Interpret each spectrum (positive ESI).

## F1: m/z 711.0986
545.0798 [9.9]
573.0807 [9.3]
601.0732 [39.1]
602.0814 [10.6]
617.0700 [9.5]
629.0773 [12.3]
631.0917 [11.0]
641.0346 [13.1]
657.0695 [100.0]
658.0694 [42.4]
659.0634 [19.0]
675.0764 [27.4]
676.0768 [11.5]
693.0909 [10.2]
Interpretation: Level 4: C28H17F3N10O8S | [M+H]+. tR 192 s.
Peak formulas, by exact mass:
657.0695 C28H12F3N10O5S+ (loss of 3 H2O)
675.0764 C28H14F3N10O6S+ (loss of 2 H2O)
693.0909 C28H16F3N10O7S+ (loss of H2O)

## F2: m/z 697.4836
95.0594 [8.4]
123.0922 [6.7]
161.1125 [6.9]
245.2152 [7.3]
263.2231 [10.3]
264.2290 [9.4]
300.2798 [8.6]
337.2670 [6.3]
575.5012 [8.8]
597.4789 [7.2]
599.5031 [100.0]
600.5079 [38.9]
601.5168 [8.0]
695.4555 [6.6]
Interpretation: C39H70O8P+; most likely C39H69O8P as [M+H]+. No structure assigned. Likely class: Glycerophospholipids. tR 389 s.
Peak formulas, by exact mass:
263.2231 C14H31O4+
575.5012 C37H67O4+ (loss of C2H3O4P)
599.5031 C39H67O4+ (loss of H3PO4)
601.5168 C39H69O4+ (loss of HO4P)

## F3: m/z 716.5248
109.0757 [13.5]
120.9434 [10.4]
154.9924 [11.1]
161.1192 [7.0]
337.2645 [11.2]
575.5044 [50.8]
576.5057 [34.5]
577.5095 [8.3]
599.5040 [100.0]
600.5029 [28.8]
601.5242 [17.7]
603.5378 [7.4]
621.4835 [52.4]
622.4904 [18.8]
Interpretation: PE 34:2, C39H74NO8P, [M+H]+; phosphatidylethanolamine by its class-specific fragments. tR 426 s.
Peak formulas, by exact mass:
575.5044 C37H67O4+ (loss of C2H8NO4P)
621.4835 C34H70O7P+ (loss of C5H5NO)

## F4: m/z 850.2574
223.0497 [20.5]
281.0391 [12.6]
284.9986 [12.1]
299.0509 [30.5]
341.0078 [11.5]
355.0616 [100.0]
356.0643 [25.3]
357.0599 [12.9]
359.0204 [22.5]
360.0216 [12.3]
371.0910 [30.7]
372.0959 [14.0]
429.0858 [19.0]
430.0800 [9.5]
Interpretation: Ion formula C42H44NO18+; adduct and structure open. Another ion of the same compound would help confirm this. tR 460 s.
Peak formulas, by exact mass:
357.0599 C18H13O8+
360.0216 C12H10NO12+
371.0910 C23H15O5+
429.0858 C14H21O15+

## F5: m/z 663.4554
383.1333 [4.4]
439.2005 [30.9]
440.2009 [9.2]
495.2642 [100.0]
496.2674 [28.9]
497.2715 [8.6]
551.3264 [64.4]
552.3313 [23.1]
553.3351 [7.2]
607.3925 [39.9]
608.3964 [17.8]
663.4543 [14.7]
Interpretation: C42H63O4P, seen as [M+H]+. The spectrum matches Tris(2,4-di-tert-butylphenyl)phosphate, CC(C)(C)c1ccc(OP(=O)(Oc2ccc(C(C)(C)C)cc2C(C)(C)C)Oc2ccc(C(C)(C)C)cc2C(C)(C)C)c(C(C)(C)C)c1 (MSI level 2). Belongs to Organic phosphoric acids and derivatives. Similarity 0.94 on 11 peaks. tR 511 s.
Peak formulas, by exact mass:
495.2642 C30H40O4P+ (loss of C12H24)
551.3264 C34H48O4P+ (loss of C8H16)
607.3925 C38H56O4P+ (loss of C4H8)
663.4543 precursor

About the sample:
Sample origin: Pisolithus arhizus
MS platform: impact HD
Setting: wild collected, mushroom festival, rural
Material: mushroom fruiting body tissue
Extract: methanol
Study: Mount Pisgah Mushrooms 2019 Samples
MassIVE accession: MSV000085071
